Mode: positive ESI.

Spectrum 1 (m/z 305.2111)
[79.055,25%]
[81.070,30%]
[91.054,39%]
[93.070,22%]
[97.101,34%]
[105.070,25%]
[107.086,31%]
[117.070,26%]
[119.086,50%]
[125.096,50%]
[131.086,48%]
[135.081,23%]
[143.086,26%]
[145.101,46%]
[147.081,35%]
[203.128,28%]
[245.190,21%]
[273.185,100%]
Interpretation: Ion formula C19H29O3+; adduct and structure open. RT = 10.4 min.
Candidates for C19H28O3 [M+H]+, with the chance of each: CCC=CC=C1C(=O)C=CC1CCCCCCCC(=O)OC: 0.21; something else: 0.79
Peak assignments: 273.185: C18H25O2+ loss of CH4O; 245.190: C17H25O+ loss of C2H4O2; 147.081: C10H11O+; 145.101: C11H13+; 143.086: C11H11+; 135.081: C9H11O+; 131.086: C10H11+; 125.096: C8H13O+; 119.086: C9H11+; 117.070: C9H9+; 107.086: C8H11+; 105.070: C8H9+; 97.101: C7H13+; 93.070: C7H9+; 91.054: C7H7+; 81.070: C6H9+; 79.055: C6H7+

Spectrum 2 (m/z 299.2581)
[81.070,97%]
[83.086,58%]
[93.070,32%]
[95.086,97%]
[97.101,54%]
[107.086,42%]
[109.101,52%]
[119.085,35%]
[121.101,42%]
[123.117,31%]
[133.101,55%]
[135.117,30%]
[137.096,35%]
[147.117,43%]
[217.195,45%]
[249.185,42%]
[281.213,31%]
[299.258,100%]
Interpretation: Ion formula C18H35O3+; adduct and structure open. RT = 10.4 min.
Peak assignments: 299.258: precursor; 217.195: C16H25+ loss of C2H10O3; 147.117: C11H15+; 137.096: C9H13O+; 135.117: C10H15+; 133.101: C10H13+; 123.117: C9H15+; 121.101: C9H13+; 119.085: C9H11+; 109.101: C8H13+; 107.086: C8H11+; 97.101: C7H13+; 95.086: C7H11+; 93.070: C7H9+; 83.086: C6H11+; 81.070: C6H9+

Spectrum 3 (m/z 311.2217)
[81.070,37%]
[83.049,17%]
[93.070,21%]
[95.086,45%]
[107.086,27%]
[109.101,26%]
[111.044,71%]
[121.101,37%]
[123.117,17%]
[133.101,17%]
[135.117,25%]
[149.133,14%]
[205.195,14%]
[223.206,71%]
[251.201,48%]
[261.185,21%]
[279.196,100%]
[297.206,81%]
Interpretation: Ion formula C18H31O4+; adduct and structure open. RT = 10.4 min.
Peak assignments: 297.206: C17H29O4+ loss of CH2; 279.196: C17H27O3+ loss of CH4O; 261.185: C17H25O2+ loss of CH6O2; 251.201: C16H27O2+ loss of C2H4O2; 223.206: C15H27O+ loss of C3H4O3; 205.195: C15H25+; 149.133: C11H17+; 135.117: C10H15+; 133.101: C10H13+; 123.117: C9H15+; 121.101: C9H13+; 111.044: C6H7O2+; 109.101: C8H13+; 107.086: C8H11+; 95.086: C7H11+; 93.070: C7H9+; 83.049: C5H7O+; 81.070: C6H9+

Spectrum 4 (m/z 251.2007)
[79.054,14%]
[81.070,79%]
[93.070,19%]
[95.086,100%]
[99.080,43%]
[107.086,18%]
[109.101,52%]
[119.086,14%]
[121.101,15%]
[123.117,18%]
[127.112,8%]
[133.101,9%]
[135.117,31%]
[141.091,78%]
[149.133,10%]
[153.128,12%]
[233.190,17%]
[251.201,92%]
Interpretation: Ion formula C16H27O2+; adduct and structure open. May be an in-source fragment of scan 3. RT = 10.5 min.
Peak assignments: 251.201: precursor; 233.190: C16H25O+ loss of H2O; 153.128: C10H17O+ loss of C6H10O; 149.133: C11H17+; 141.091: C8H13O2+; 135.117: C10H15+; 133.101: C10H13+; 127.112: C8H15O+; 123.117: C9H15+; 121.101: C9H13+; 119.086: C9H11+; 109.101: C8H13+; 107.086: C8H11+; 99.080: C6H11O+; 95.086: C7H11+; 93.070: C7H9+; 81.070: C6H9+; 79.054: C6H7+

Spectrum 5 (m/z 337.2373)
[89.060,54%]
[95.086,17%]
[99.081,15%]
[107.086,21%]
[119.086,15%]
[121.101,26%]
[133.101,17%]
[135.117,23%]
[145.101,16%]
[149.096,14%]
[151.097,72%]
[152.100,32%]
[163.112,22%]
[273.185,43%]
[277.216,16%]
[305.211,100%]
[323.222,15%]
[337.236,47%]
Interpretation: Ion formula C20H33O4+; adduct and structure open. RT = 10.2 min.
Peak assignments: 337.236: precursor; 323.222: C19H31O4+ loss of CH2; 305.211: C19H29O3+ loss of CH4O; 277.216: C18H29O2+ loss of C2H4O2; 273.185: C18H25O2+ loss of C2H8O2; 163.112: C11H15O+; 151.097: C6H15O4+; 149.096: C10H13O+; 145.101: C11H13+; 135.117: C10H15+; 133.101: C10H13+; 121.101: C9H13+; 119.086: C9H11+; 107.086: C8H11+; 99.081: C6H11O+; 95.086: C7H11+

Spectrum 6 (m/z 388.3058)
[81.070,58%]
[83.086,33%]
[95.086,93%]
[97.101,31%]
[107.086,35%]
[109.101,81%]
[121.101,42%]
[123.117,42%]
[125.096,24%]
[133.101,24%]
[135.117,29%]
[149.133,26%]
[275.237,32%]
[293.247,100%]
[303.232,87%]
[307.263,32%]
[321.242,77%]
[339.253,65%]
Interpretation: Ion formula C21H42NO5+; adduct and structure open. RT = 10.2 min.
Peak assignments: 339.253: C20H35O4+ loss of CH7NO; 321.242: C20H33O3+ loss of CH9NO2; 307.263: C20H35O2+ loss of CH7NO3; 303.232: C20H31O2+ loss of CH11NO3; 293.247: C19H33O2+ loss of C2H9NO3; 275.237: C19H31O+; 149.133: C11H17+; 135.117: C10H15+; 133.101: C10H13+; 125.096: C8H13O+; 123.117: C9H15+; 121.101: C9H13+; 109.101: C8H13+; 107.086: C8H11+; 97.101: C7H13+; 95.086: C7H11+; 83.086: C6H11+; 81.070: C6H9+

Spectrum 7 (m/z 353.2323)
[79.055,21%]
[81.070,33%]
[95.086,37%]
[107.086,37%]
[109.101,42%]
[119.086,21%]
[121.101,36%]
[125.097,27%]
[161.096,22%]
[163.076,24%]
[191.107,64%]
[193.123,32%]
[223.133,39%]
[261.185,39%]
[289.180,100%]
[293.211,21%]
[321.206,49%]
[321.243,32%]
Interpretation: Ion formula C20H33O5+; adduct and structure open. RT = 10.3 min.
Peak assignments: 321.206: C19H29O4+ loss of CH4O; 293.211: C18H29O3+ loss of C2H4O2; 289.180: C18H25O3+ loss of C2H8O2; 261.185: C17H25O2+ loss of C3H8O3; 223.133: C13H19O3+; 193.123: C12H17O2+; 191.107: C12H15O2+; 163.076: C10H11O2+; 161.096: C11H13O+; 125.097: C8H13O+; 121.101: C9H13+; 119.086: C9H11+; 109.101: C8H13+; 107.086: C8H11+; 95.086: C7H11+; 81.070: C6H9+; 79.055: C6H7+

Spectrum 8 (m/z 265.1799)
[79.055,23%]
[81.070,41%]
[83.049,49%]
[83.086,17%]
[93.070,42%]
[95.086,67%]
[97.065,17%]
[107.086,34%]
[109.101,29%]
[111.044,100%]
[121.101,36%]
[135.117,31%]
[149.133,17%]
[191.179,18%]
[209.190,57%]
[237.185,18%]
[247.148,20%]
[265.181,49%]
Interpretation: Ion formula C16H25O3+; adduct and structure open. RT = 10.2 min.
Peak assignments: 265.181: precursor; 237.185: C15H25O2+ loss of CO; 209.190: C14H25O+ loss of C2O2; 191.179: C14H23+ loss of C2H2O3; 149.133: C11H17+; 135.117: C10H15+; 121.101: C9H13+; 111.044: C6H7O2+; 109.101: C8H13+; 107.086: C8H11+; 97.065: C6H9O+; 95.086: C7H11+; 93.070: C7H9+; 83.086: C6H11+; 83.049: C5H7O+; 81.070: C6H9+; 79.055: C6H7+

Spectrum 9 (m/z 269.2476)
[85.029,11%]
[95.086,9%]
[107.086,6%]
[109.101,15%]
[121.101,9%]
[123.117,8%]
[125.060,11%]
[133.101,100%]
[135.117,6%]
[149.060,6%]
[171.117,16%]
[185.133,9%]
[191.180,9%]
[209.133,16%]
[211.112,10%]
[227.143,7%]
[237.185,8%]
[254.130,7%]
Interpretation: Ion C17H33O2+, likely [M+H]+ of C17H32O2; structure open. RT = 10.3 min.
Peak assignments: 191.180: C14H23+ loss of C3H10O2; 135.117: C10H15+; 133.101: C10H13+; 123.117: C9H15+; 121.101: C9H13+; 109.101: C8H13+; 107.086: C8H11+; 95.086: C7H11+; 85.029: C4H5O2+

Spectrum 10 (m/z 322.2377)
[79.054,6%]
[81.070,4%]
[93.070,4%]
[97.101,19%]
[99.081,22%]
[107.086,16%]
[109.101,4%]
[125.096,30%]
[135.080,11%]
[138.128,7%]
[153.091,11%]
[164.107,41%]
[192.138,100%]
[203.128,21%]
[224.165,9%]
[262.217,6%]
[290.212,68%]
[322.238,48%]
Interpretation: Ion formula C19H32NO3+; adduct and structure open. Class: Organooxygen compounds. RT = 10.4 min.
Peak assignments: 322.238: precursor; 290.212: C18H28NO2+ loss of CH4O; 262.217: C17H28NO+ loss of C2H4O2; 224.165: C13H22NO2+ loss of C6H10O; 192.138: C12H18NO+; 164.107: C10H14NO+; 153.091: C9H13O2+; 138.128: C9H16N+; 135.080: C9H11O+; 125.096: C8H13O+; 107.086: C8H11+; 99.081: C6H11O+; 97.101: C7H13+; 79.054: C6H7+

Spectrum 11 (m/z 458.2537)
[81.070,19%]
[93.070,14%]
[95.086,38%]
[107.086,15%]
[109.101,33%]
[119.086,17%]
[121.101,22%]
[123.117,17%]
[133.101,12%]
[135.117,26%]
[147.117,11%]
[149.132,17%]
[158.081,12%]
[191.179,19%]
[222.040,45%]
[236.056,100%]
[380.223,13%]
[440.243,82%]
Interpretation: Ion formula C26H36NO6+; adduct and structure open. RT = 10.5 min.
Peak assignments: 440.243: C26H34NO5+ loss of H2O; 380.223: C24H30NO3+ loss of C2H6O3; 236.056: C11H10NO5+; 222.040: C10H8NO5+; 191.179: C14H23+; 158.081: C7H12NO3+; 149.132: C11H17+; 147.117: C11H15+; 135.117: C10H15+; 133.101: C10H13+; 123.117: C9H15+; 121.101: C9H13+; 119.086: C9H11+; 109.101: C8H13+; 107.086: C8H11+; 95.086: C7H11+; 93.070: C7H9+; 81.070: C6H9+

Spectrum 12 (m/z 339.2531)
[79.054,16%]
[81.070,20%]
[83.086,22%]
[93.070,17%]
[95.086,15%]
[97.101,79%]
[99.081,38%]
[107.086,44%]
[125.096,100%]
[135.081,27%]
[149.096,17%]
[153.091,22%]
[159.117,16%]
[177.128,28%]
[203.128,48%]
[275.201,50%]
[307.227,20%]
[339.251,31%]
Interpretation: Ion formula C20H35O4+; adduct and structure open. RT = 10.5 min.
Peak assignments: 339.251: precursor; 307.227: C19H31O3+ loss of CH4O; 275.201: C18H27O2+ loss of C2H8O2; 203.128: C10H19O4+; 177.128: C12H17O+; 159.117: C12H15+; 153.091: C9H13O2+; 149.096: C10H13O+; 135.081: C9H11O+; 125.096: C8H13O+; 107.086: C8H11+; 99.081: C6H11O+; 97.101: C7H13+; 95.086: C7H11+; 93.070: C7H9+; 83.086: C6H11+; 81.070: C6H9+; 79.054: C6H7+

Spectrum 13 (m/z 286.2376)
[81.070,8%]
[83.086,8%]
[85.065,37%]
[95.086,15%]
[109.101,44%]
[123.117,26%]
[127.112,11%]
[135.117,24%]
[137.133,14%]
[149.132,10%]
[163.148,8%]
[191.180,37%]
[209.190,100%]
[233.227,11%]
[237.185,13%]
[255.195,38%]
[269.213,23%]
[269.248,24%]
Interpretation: Ion formula C16H32NO3+; adduct and structure open. RT = 10.2 min.
Peak assignments: 255.195: C15H27O3+ loss of CH5N; 237.185: C15H25O2+ loss of CH7NO; 209.190: C14H25O+ loss of C2H7NO2; 191.180: C14H23+ loss of C2H9NO3; 149.132: C11H17+; 137.133: C10H17+; 135.117: C10H15+; 127.112: C8H15O+; 123.117: C9H15+; 109.101: C8H13+; 95.086: C7H11+; 85.065: C5H9O+; 83.086: C6H11+; 81.070: C6H9+

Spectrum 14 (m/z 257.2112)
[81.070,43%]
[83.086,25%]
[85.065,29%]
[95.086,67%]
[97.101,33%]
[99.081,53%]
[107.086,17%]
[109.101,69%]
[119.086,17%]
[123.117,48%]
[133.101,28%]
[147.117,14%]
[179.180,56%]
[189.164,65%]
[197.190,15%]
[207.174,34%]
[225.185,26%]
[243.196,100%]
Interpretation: Ion formula C15H29O3+; adduct and structure open. RT = 10.2 min.
Peak assignments: 243.196: C14H27O3+ loss of CH2; 225.185: C14H25O2+ loss of CH4O; 207.174: C14H23O+ loss of CH6O2; 197.190: C13H25O+ loss of C2H4O2; 189.164: C14H21+ loss of CH8O3; 179.180: C13H23+ loss of C2H6O3; 133.101: C10H13+; 123.117: C9H15+; 119.086: C9H11+; 109.101: C8H13+; 107.086: C8H11+; 99.081: C6H11O+; 97.101: C7H13+; 95.086: C7H11+; 85.065: C5H9O+; 83.086: C6H11+; 81.070: C6H9+

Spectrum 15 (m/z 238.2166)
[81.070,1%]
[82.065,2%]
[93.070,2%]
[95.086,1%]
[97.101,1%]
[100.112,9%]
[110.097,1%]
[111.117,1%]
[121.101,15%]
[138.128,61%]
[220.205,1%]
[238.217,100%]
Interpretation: Ion C15H28NO+, likely [M+H]+ of C15H27NO; structure open. RT = 10.4 min.
Peak assignments: 238.217: precursor; 138.128: C9H16N+; 121.101: C9H13+; 100.112: C6H14N+

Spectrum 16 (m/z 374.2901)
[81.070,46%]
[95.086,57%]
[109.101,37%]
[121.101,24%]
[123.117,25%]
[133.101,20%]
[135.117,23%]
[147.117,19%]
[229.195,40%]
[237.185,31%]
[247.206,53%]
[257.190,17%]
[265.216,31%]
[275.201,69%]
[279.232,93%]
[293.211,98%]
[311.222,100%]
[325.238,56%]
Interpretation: Ion C20H40NO5+, likely [M+NH4]+ of C20H36O5; structure open. RT = 10.5 min.
Peak assignments: 325.238: C19H33O4+ loss of CH7NO; 311.222: C18H31O4+ loss of C2H9NO; 293.211: C18H29O3+ loss of C2H11NO2; 279.232: C18H31O2+ loss of C2H9NO3; 275.201: C18H27O2+ loss of C2H13NO3; 265.216: C17H29O2+; 257.190: C18H25O+; 247.206: C17H27O+; 229.195: C17H25+; 147.117: C11H15+; 135.117: C10H15+; 133.101: C10H13+; 123.117: C9H15+; 121.101: C9H13+; 109.101: C8H13+; 95.086: C7H11+; 81.070: C6H9+

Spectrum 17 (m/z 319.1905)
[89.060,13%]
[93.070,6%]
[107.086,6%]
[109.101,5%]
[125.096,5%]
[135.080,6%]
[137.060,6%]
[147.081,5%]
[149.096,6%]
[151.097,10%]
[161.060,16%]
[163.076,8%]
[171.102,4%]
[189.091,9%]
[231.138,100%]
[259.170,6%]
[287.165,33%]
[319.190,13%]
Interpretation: Ion formula C19H27O4+; adduct and structure open. RT = 10.2 min.
Peak assignments: 319.190: precursor; 287.165: C18H23O3+ loss of CH4O; 259.170: C17H23O2+ loss of C2H4O2; 231.138: C15H19O2+ loss of C4H8O2; 189.091: C12H13O2+; 171.102: C9H15O3+; 163.076: C10H11O2+; 161.060: C10H9O2+; 151.097: C6H15O4+; 149.096: C10H13O+; 147.081: C10H11O+; 137.060: C8H9O2+; 135.080: C9H11O+; 125.096: C8H13O+; 109.101: C8H13+; 107.086: C8H11+; 93.070: C7H9+

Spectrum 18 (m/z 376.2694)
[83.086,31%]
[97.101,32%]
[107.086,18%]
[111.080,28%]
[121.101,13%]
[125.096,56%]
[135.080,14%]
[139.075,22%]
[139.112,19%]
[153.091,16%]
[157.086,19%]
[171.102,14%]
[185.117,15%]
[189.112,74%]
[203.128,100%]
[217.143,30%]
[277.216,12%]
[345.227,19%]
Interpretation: Ion formula C19H38NO6+; adduct and structure open. RT = 10.2 min.
Peak assignments: 345.227: C18H33O6+ loss of CH5N; 277.216: C18H29O2+ loss of CH9NO4; 217.143: C11H21O4+; 203.128: C10H19O4+; 189.112: C9H17O4+; 185.117: C10H17O3+; 171.102: C9H15O3+; 157.086: C8H13O3+; 153.091: C9H13O2+; 139.112: C9H15O+; 139.075: C8H11O2+; 135.080: C9H11O+; 125.096: C8H13O+; 121.101: C9H13+; 111.080: C7H11O+; 107.086: C8H11+; 97.101: C7H13+; 83.086: C6H11+

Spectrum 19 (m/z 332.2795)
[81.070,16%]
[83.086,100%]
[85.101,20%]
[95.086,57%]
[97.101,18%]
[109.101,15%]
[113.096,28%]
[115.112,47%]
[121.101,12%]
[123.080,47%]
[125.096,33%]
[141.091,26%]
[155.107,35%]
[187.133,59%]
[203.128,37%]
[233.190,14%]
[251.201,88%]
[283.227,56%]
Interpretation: Ion C18H38NO4+, likely [M+NH4]+ of C18H34O4; structure open. RT = 10.4 min.
Peak assignments: 283.227: C17H31O3+ loss of CH7NO; 251.201: C16H27O2+ loss of C2H11NO2; 233.190: C16H25O+ loss of C2H13NO3; 203.128: C10H19O4+; 187.133: C10H19O3+; 155.107: C9H15O2+; 141.091: C8H13O2+; 125.096: C8H13O+; 123.080: C8H11O+; 121.101: C9H13+; 115.112: C7H15O+; 113.096: C7H13O+; 109.101: C8H13+; 97.101: C7H13+; 95.086: C7H11+; 85.101: C6H13+; 83.086: C6H11+; 81.070: C6H9+

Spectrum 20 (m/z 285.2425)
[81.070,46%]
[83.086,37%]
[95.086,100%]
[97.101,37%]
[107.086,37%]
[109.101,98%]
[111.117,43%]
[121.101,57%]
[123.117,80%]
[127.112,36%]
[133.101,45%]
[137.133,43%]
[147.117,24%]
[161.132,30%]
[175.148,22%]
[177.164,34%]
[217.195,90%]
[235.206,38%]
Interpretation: Ion formula C17H33O3+; adduct and structure open. RT = 10.4 min.
Peak assignments: 235.206: C16H27O+ loss of CH6O2; 217.195: C16H25+ loss of CH8O3; 147.117: C11H15+; 137.133: C10H17+; 133.101: C10H13+; 127.112: C8H15O+; 123.117: C9H15+; 121.101: C9H13+; 111.117: C8H15+; 109.101: C8H13+; 107.086: C8H11+; 97.101: C7H13+; 95.086: C7H11+; 83.086: C6H11+; 81.070: C6H9+

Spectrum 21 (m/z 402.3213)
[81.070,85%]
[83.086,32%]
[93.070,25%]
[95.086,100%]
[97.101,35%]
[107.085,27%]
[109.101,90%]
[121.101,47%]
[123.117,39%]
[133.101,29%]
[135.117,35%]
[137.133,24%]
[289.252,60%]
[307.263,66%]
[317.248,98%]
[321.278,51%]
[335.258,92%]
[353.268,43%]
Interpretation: Ion formula C22H44NO5+; adduct and structure open. RT = 10.4 min.
Peak assignments: 353.268: C21H37O4+ loss of CH7NO; 335.258: C21H35O3+ loss of CH9NO2; 321.278: C21H37O2+ loss of CH7NO3; 317.248: C21H33O2+ loss of CH11NO3; 307.263: C20H35O2+ loss of C2H9NO3; 289.252: C20H33O+; 137.133: C10H17+; 135.117: C10H15+; 133.101: C10H13+; 123.117: C9H15+; 121.101: C9H13+; 109.101: C8H13+; 107.085: C8H11+; 97.101: C7H13+; 95.086: C7H11+; 93.070: C7H9+; 83.086: C6H11+; 81.070: C6H9+

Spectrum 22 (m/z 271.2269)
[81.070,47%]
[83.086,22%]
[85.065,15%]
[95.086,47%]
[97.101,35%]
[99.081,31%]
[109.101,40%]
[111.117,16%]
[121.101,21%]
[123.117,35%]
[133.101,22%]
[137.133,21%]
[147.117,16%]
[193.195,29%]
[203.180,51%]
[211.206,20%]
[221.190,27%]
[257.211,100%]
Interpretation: Ion formula C16H31O3+; adduct and structure open. Class: Fatty Acyls. RT = 10.5 min.
Peak assignments: 257.211: C15H29O3+ loss of CH2; 221.190: C15H25O+ loss of CH6O2; 211.206: C14H27O+ loss of C2H4O2; 203.180: C15H23+ loss of CH8O3; 193.195: C14H25+ loss of C2H6O3; 147.117: C11H15+; 137.133: C10H17+; 133.101: C10H13+; 123.117: C9H15+; 121.101: C9H13+; 111.117: C8H15+; 109.101: C8H13+; 99.081: C6H11O+; 97.101: C7H13+; 95.086: C7H11+; 85.065: C5H9O+; 83.086: C6H11+; 81.070: C6H9+

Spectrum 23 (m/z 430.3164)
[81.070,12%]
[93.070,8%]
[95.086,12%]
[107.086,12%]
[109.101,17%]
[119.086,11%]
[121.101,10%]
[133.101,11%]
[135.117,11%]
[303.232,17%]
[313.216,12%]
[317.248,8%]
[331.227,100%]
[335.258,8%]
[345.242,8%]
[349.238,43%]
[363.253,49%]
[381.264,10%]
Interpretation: Ion C23H44NO6+, likely [M+NH4]+ of C23H40O6; structure open. RT = 10.3 min.
Peak assignments: 381.264: C22H37O5+ loss of CH7NO; 363.253: C22H35O4+ loss of CH9NO2; 349.238: C21H33O4+ loss of C2H11NO2; 345.242: C22H33O3+ loss of CH11NO3; 335.258: C21H35O3+ loss of C2H9NO3; 331.227: C21H31O3+ loss of C2H13NO3; 317.248: C21H33O2+; 313.216: C21H29O2+; 303.232: C20H31O2+; 135.117: C10H15+; 133.101: C10H13+; 121.101: C9H13+; 119.086: C9H11+; 109.101: C8H13+; 107.086: C8H11+; 95.086: C7H11+; 93.070: C7H9+; 81.070: C6H9+

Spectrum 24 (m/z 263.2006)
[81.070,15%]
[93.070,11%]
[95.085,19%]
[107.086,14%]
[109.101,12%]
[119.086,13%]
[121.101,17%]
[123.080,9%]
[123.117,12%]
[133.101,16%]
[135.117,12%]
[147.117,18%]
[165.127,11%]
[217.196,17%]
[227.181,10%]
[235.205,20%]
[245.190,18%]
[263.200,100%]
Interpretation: Ion formula C17H27O2+; adduct and structure open. RT = 10.2 min.
Peak assignments: 263.200: precursor; 245.190: C17H25O+ loss of H2O; 235.205: C16H27O+ loss of CO; 227.181: C17H23+ loss of 2 H2O; 217.196: C16H25+ loss of CH2O2; 165.127: C11H17O+ loss of C6H10O; 147.117: C11H15+; 135.117: C10H15+; 133.101: C10H13+; 123.117: C9H15+; 123.080: C8H11O+; 121.101: C9H13+; 119.086: C9H11+; 109.101: C8H13+; 107.086: C8H11+; 95.085: C7H11+; 93.070: C7H9+; 81.070: C6H9+

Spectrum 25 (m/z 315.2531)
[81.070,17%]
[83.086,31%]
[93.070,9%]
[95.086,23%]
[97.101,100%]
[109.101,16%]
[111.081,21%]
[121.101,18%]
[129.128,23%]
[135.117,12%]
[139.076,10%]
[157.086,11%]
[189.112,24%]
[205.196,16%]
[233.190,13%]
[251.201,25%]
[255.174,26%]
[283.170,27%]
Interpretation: Ion C18H35O4+, likely [M+H]+ of C18H34O4; structure open. RT = 10.5 min.
Peak assignments: 251.201: C16H27O2+ loss of C2H8O2; 233.190: C16H25O+ loss of C2H10O3; 205.196: C15H25+; 189.112: C9H17O4+; 157.086: C8H13O3+; 139.076: C8H11O2+; 135.117: C10H15+; 129.128: C8H17O+; 121.101: C9H13+; 111.081: C7H11O+; 109.101: C8H13+; 97.101: C7H13+; 95.086: C7H11+; 93.070: C7H9+; 83.086: C6H11+; 81.070: C6H9+

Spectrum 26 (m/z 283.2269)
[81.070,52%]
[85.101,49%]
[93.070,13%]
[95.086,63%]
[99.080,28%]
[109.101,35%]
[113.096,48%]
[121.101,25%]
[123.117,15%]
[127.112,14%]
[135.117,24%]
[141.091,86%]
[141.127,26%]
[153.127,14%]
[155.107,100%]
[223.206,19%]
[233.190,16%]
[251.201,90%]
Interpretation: Ion formula C17H31O3+; adduct and structure open. RT = 10.5 min.
Peak assignments: 251.201: C16H27O2+ loss of CH4O; 233.190: C16H25O+ loss of CH6O2; 223.206: C15H27O+ loss of C2H4O2; 155.107: C9H15O2+; 153.127: C10H17O+; 141.127: C9H17O+; 141.091: C8H13O2+; 135.117: C10H15+; 127.112: C8H15O+; 123.117: C9H15+; 121.101: C9H13+; 113.096: C7H13O+; 109.101: C8H13+; 99.080: C6H11O+; 95.086: C7H11+; 93.070: C7H9+; 85.101: C6H13+; 81.070: C6H9+

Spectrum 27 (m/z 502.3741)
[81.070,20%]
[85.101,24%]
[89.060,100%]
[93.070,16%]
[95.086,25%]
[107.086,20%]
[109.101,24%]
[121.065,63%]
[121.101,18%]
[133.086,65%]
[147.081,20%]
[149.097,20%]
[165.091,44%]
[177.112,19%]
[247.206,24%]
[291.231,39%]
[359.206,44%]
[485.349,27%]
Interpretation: Ion formula C27H52NO7+; adduct and structure open. Class: Benzene and substituted derivatives. RT = 10.3 min.
Peak assignments: 485.349: C27H49O7+ loss of NH3; 359.206: C18H31O7+; 247.206: C17H27O+; 165.091: C10H13O2+; 149.097: C10H13O+; 147.081: C10H11O+; 121.101: C9H13+; 121.065: C8H9O+; 109.101: C8H13+; 107.086: C8H11+; 95.086: C7H11+; 93.070: C7H9+; 85.101: C6H13+; 81.070: C6H9+

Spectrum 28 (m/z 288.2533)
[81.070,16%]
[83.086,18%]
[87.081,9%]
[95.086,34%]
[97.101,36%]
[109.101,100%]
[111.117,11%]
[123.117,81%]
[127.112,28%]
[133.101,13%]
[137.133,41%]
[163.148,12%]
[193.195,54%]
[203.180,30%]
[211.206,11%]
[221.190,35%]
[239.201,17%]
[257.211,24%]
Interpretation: Ion formula C16H34NO3+; adduct and structure open. RT = 10.2 min.
Peak assignments: 257.211: C15H29O3+ loss of CH5N; 239.201: C15H27O2+ loss of CH7NO; 221.190: C15H25O+ loss of CH9NO2; 211.206: C14H27O+ loss of C2H7NO2; 203.180: C15H23+ loss of CH11NO3; 193.195: C14H25+ loss of C2H9NO3; 137.133: C10H17+; 133.101: C10H13+; 127.112: C8H15O+; 123.117: C9H15+; 111.117: C8H15+; 109.101: C8H13+; 97.101: C7H13+; 95.086: C7H11+; 87.081: C5H11O+; 83.086: C6H11+; 81.070: C6H9+

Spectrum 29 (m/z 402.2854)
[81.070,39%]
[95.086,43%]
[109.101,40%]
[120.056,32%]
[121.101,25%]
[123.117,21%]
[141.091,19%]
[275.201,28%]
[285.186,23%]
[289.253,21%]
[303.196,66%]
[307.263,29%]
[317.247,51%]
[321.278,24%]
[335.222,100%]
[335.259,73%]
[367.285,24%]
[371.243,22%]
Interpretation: Ion C21H40NO6+, likely [M+NH4]+ of C21H36O6; structure open. RT = 10.3 min.
Peak assignments: 371.243: C20H35O6+ loss of CH5N; 335.222: C20H31O4+ loss of CH9NO2; 307.263: C20H35O2+ loss of CH5NO4; 303.196: C19H27O3+ loss of C2H13NO3; 289.253: C20H33O+; 285.186: C19H25O2+; 275.201: C18H27O2+; 141.091: C8H13O2+; 123.117: C9H15+; 121.101: C9H13+; 109.101: C8H13+; 95.086: C7H11+; 81.070: C6H9+

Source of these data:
Source given for the study: environmental samples
Method: laboratory 1
Material: algae extract 15% in marine DOM
Extract: PPL solid-phase extraction
Study: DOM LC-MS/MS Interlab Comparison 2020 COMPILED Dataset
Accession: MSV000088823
